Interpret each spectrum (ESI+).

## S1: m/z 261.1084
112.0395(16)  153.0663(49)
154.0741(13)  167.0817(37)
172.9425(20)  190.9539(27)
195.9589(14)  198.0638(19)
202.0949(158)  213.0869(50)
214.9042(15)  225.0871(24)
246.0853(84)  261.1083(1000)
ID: Likely formula C10H16N2O6 ([M+H]+, ion C10H17N2O6+). Likely class: Carboxylic acids and derivatives. It comes off at 0.8 min.
Chance of each structure for C10H16N2O6 [M+H]+: COC1=C(N)CC(O)(CO)C(O)C1=NCC(=O)O (in silico) (0.12); COC1=C(N)C(O)C(O)(CO)CC1=NCC(=O)O (in silico) (0.07); none of these (0.81)

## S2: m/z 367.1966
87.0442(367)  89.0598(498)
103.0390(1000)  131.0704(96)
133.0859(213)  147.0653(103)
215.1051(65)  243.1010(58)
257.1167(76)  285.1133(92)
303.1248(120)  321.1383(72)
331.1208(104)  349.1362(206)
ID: Ion formula C16H31O9+; adduct and structure open. It comes off at 3.6 min.

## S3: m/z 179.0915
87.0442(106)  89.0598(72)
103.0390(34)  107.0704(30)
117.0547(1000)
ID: Likely formula C7H14O5 ([M+H]+, ion C7H15O5+). It comes off at 2.1 min.
Chance of each structure for C7H14O5 [M+H]+: 2-(2-hydroxyethoxy)ethyl 2-methoxyacetate, COCC(=O)OCCOCCO (0.15); none of these (0.85)

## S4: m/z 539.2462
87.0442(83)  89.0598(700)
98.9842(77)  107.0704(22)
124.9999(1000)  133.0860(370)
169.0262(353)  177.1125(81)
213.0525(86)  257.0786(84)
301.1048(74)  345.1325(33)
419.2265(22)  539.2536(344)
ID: Likely formula C20H43O14P ([M+H]+, ion C20H44O14P+). Likely class: Organic phosphoric acids and derivatives. It comes off at 3.4 min.
Chance of each structure for C20H43O14P [M+H]+: O=P(O)(O)OCCOCCOCCOCCOCCOCCOCCOCCOCCOCCO (in silico) (0.09); O=P(O)(OCCOCCOCCOCCOCCO)OCCOCCOCCOCCOCCO (in silico) (0.08); none of these (0.83)

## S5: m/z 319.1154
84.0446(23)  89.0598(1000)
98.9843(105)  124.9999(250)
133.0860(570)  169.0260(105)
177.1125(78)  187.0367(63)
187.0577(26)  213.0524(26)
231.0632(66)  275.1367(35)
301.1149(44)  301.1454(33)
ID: Likely formula C10H23O9P ([M+H]+, ion C10H24O9P+). Likely class: Organic phosphoric acids and derivatives. It comes off at 1.0 min.
Chance of each structure for C10H23O9P [M+H]+: O=P(O)(O)OCCOCCOCCOCCOCCO (in silico) (0.22); none of these (0.78)

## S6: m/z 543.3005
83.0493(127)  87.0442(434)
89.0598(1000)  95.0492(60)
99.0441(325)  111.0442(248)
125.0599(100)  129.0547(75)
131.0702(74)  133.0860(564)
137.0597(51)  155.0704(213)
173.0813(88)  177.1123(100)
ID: Ion formula C24H47O13+; adduct and structure open. It comes off at 4.2 min.

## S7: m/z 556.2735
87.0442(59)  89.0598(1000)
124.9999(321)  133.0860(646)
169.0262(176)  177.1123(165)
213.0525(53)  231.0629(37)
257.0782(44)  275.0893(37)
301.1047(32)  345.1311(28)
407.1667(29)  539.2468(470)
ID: Likely formula C20H43O14P ([M+NH4]+, ion C20H47NO14P+). Likely class: Organic phosphoric acids and derivatives. It comes off at 3.1 min.
Chance of each structure for C20H43O14P [M+NH4]+: O=P(O)(O)OCCOCCOCCOCCOCCOCCOCCOCCOCCOCCO (in silico) (0.14); O=P(O)(OCCOCCOCCOCCOCCO)OCCOCCOCCOCCOCCO (in silico) (0.05); none of these (0.81)

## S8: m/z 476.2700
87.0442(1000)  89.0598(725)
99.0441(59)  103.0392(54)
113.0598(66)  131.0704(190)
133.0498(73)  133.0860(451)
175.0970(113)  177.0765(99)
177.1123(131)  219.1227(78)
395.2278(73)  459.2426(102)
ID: Likely formula C19H38O12 ([M+NH4]+, ion C19H42NO12+). It comes off at 3.8 min.

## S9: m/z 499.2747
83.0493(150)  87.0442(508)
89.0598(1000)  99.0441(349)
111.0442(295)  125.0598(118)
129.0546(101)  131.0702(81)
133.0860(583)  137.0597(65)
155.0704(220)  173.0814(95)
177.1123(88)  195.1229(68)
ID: Likely formula C22H42O12 ([M+H]+, ion C22H43O12+). It comes off at 4.0 min.
Chance of each structure for C22H42O12 [M+H]+: OCCOCCOCCOCCOC1COC2C(OCCOCCOCCOCCO)COC12 (0.43); O=C(CCCCC(=O)OCCOCCOCCOCCO)OCCOCCOCCOCCO (0.11); none of these (0.46)

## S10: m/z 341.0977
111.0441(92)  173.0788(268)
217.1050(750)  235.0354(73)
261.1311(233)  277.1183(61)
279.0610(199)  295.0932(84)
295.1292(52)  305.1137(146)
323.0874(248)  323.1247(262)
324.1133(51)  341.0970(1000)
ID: Likely formula C10H23O9P ([M+Na]+, ion C10H23NaO9P+). Another ion of the same compound would help confirm this. It comes off at 1.0 min.

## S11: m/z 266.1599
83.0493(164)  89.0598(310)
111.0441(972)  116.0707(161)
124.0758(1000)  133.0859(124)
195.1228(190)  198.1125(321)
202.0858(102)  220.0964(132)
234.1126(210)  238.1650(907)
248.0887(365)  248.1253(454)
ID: Ion formula C11H24NO6+; adduct and structure open. Another ion of the same compound would help confirm this. It comes off at 2.6 min.

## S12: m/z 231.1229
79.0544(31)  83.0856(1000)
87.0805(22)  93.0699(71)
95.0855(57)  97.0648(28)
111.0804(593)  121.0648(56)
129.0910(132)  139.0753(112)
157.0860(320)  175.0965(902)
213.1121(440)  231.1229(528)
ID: Ion formula C11H19O5+; adduct and structure open. It comes off at 4.2 min.
Chance of each structure for C11H18O5 [M+H]+: 8-(oxiran-2-ylmethoxy)-8-oxooctanoic acid, O=C(O)CCCCCCC(=O)OCC1CO1 (0.24); O=C1CCCCCCC(=O)OC(CO)CO1 (in silico) (0.03); none of these (0.73)

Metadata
Source given for the study: environmental samples
Instrument: Q Exactive
Sample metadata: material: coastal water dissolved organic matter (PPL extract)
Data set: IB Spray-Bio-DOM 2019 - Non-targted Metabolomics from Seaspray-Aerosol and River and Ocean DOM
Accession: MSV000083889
